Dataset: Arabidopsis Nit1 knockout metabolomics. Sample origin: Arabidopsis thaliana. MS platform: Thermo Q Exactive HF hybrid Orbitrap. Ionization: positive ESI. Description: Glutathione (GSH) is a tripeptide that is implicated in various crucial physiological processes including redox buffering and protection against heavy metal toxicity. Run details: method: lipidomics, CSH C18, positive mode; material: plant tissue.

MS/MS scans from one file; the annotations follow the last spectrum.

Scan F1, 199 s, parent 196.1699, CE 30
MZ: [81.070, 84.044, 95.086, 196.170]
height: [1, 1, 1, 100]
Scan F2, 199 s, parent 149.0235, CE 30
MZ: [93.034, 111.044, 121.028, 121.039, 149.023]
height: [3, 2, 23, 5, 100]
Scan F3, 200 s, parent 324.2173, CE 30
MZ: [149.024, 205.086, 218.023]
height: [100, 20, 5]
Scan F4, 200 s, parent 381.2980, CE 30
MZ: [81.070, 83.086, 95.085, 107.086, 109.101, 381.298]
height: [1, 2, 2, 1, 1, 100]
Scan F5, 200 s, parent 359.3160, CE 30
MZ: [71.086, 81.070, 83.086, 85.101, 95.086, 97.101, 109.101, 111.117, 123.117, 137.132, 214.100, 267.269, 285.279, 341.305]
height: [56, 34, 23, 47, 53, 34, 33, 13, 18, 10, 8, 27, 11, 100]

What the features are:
F1 (196.1699): The ion is C12H22NO+. Confidence 1.00.
Peaks:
m/z 81.070 C6H9+
m/z 84.044 C4H6NO+
m/z 95.086 C7H11+
m/z 196.170 C12H22NO+ precursor
F2 (149.0235): The ion is C8H5O3+. Confidence 1.00.
Peaks:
m/z 93.034 C6H5O+ (C2O2 lost)
m/z 121.028 C7H5O2+ (CO lost)
m/z 149.023 C8H5O3+ precursor
F3 (324.2173): The ion is C18H30NO4+.
Peaks:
m/z 149.024 C8H5O3+
F4 (381.2980): Ion C21H42NaO4+, likely [M+Na]+ of C21H42O4; structure open.
Peaks:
m/z 81.070 C6H9+
m/z 83.086 C6H11+
m/z 95.085 C7H11+
m/z 107.086 C8H11+
m/z 109.101 C8H13+
m/z 381.298 C21H42NaO4+ precursor
F5 (359.3160): C21H42O4, [M+H]+: MG 18:0 or an isomer (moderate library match).
Peaks:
m/z 71.086 C5H11+
m/z 81.070 C6H9+
m/z 83.086 C6H11+
m/z 85.101 C6H13+
m/z 95.086 C7H11+
m/z 97.101 C7H13+
m/z 109.101 C8H13+
m/z 111.117 C8H15+
m/z 123.117 C9H15+
m/z 137.132 C10H17+
m/z 267.269 C18H35O+ (C3H8O3 lost)
m/z 285.279 C18H37O2+ (C3H6O2 lost)
m/z 341.305 C21H41O3+ (H2O lost)
